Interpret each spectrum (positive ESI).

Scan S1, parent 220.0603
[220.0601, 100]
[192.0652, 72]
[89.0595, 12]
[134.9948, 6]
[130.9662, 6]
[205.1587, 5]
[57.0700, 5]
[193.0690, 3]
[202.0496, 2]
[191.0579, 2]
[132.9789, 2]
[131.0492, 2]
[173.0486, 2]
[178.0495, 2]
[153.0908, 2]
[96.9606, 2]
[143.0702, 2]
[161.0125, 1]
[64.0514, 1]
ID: Likely formula C11H9NO4 ([M+H]+, ion C11H10NO4+). Class: Quinolines and derivatives. Eluted at 5.2 min.
Candidates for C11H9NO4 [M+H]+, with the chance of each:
4-hydroxy-8-methoxyquinoline-2-carboxylic acid, COc1cccc2c(O)cc(C(=O)O)nc12, p=26%
COc1cc(C(=O)O)nc2c(O)cccc12, p=6%
6-Methoxykynurenic acid, COc1ccc2[nH]c(C(=O)O)cc(=O)c2c1, p=6%
7-Methoxy-4-oxo-1,4-dihydroquinoline-2-carboxylic acid, COc1ccc2c(=O)cc(C(=O)O)[nH]c2c1, p=3%
other, p=59%

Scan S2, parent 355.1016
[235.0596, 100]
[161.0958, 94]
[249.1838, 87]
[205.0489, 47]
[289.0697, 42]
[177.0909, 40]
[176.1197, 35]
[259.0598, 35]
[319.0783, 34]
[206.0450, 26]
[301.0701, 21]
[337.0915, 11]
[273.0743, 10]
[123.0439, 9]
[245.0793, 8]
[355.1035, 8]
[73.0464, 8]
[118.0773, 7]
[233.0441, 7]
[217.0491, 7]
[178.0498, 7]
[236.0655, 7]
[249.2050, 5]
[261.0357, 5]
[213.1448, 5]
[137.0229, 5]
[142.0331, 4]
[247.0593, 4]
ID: Assigned ions: 289.0697 C15H13O6+, 259.0598 C14H11O5+, 235.0596 C12H11O5+, 205.0489 C11H9O4+, 177.0909 C11H13O2+, 161.0958 C11H13O+. Likely formula C16H18O9 ([M+H]+, ion C16H19O9+). Eluted at 5.2 min.
Candidates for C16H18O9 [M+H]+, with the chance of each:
Biflorin, Cc1cc(=O)c2c(O)c(C3OC(CO)C(O)C(O)C3O)c(O)cc2o1, p=34%
Isobiflorin, Cc1cc(=O)c2c(O)cc(O)c(C3OC(CO)C(O)C(O)C3O)c2o1, p=8%
other, p=58%

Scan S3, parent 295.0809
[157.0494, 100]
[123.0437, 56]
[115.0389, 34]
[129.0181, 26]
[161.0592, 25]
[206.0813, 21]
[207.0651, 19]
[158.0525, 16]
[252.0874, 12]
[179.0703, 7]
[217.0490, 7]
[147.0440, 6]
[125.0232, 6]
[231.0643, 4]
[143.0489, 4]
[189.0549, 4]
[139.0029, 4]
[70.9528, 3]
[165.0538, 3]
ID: Ion formula C14H15O7+; adduct and structure open. Eluted at 5.3 min.

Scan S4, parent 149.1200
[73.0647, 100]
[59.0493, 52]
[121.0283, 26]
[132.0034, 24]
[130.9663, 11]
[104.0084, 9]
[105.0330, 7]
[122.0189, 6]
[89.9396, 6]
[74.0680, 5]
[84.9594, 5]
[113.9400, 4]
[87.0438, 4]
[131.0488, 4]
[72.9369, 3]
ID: No confident match or formula. Eluted at 5.4 min.

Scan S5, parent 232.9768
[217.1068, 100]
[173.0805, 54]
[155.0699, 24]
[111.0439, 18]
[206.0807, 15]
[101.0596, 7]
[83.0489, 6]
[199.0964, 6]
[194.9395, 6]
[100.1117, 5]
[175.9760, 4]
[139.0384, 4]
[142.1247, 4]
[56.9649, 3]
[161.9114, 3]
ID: Unassigned. Eluted at 5.4 min.

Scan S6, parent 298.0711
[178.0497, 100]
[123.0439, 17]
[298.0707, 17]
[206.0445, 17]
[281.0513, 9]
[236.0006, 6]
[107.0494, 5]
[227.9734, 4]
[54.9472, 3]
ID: Likely formula C16H11NO5 ([M+H]+, ion C16H12NO5+). Eluted at 5.5 min.
Candidates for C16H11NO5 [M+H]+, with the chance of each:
O=C(c1ccc(O)c(O)c1)c1nccc2cc(O)c(O)cc12, p=43%
N#CC(=Cc1ccc(O)c(O)c1)C(=O)c1ccc(O)c(O)c1, p=19%
other, p=38%

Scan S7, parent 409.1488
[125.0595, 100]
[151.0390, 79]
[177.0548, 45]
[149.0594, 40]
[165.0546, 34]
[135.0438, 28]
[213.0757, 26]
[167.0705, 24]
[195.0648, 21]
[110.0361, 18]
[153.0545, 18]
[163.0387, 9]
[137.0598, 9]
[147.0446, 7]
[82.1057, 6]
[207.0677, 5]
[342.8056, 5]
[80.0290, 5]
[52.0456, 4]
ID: Fragments: 177.0548 C10H9O3+, 151.0390 C8H7O3+, 149.0594 C9H9O2+, 125.0595 C7H9O2+. Likely formula C20H24O9 ([M+H]+, ion C20H25O9+). Eluted at 5.5 min.
Candidates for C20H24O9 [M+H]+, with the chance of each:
COc1cc(C(=O)C(CO)Oc2ccc(C(O)C(O)CO)cc2OC)ccc1O (in silico), p=8%
COc1cc(C(O)C(CO)Oc2c(OC)cc(C(=O)CO)cc2OC)ccc1O, p=3%
other, p=89%

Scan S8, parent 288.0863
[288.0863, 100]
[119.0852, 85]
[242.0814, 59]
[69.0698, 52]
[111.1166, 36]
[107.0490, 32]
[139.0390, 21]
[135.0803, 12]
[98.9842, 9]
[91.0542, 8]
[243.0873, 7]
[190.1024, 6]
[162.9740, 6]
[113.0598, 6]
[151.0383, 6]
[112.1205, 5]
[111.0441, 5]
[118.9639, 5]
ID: Tentative composition C15H14NO5+. Eluted at 5.6 min.

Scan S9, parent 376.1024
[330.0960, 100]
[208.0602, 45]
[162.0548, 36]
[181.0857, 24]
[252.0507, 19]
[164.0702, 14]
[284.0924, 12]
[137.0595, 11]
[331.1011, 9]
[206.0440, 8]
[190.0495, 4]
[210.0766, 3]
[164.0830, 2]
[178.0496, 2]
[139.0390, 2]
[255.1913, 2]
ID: Main product ions: 330.0960 C17H16NO6+, 208.0602 C10H10NO4+. Ion formula C18H18NO8+; adduct and structure open. Class: Carboxylic acids and derivatives. Eluted at 5.6 min.

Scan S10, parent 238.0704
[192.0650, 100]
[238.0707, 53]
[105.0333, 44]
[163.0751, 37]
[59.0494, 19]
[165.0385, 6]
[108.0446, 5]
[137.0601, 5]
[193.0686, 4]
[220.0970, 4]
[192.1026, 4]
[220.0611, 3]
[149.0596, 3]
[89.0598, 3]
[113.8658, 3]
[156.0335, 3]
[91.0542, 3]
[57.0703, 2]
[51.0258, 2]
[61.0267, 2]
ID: Likely formula C11H11NO5 ([M+H]+, ion C11H12NO5+). Eluted at 5.9 min.

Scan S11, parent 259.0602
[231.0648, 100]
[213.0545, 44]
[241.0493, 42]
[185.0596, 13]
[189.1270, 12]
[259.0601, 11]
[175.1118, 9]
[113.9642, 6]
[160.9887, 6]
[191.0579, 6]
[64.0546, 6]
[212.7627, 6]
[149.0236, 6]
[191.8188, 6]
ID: Ion formula C14H11O5+; adduct and structure open. Eluted at 5.9 min.
Candidates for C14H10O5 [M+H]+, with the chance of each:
Cc1c2cc(O)c(=O)cc-2oc2cc(O)c(O)cc12, p=12%
other, p=88%

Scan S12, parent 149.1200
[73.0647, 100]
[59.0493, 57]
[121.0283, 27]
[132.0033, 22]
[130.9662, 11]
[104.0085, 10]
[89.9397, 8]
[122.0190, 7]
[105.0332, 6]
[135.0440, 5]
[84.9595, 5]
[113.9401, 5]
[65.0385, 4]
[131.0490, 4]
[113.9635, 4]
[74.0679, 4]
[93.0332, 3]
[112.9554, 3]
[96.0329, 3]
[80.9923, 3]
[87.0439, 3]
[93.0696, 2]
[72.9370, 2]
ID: Unassigned. Eluted at 6.0 min.

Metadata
Listed for the study as a whole: Bacteria, Fungi
Mass spectrometer: Q Exactive Plus
Preparation in this study: Wood shavings (20 mg) extracted in 50/50 methanol/water overnight; swabs extracted in ethanol; dried and reconstituted in 5% acetonitrile/water with 0.1% formic acid; reverse phase LC-MS/MS on Q Exactive Plus.
Run details: extract: 50% methanol soak; method: reverse phase LC-MS/MS, Q Exactive Plus; material: wood shavings extract
Project: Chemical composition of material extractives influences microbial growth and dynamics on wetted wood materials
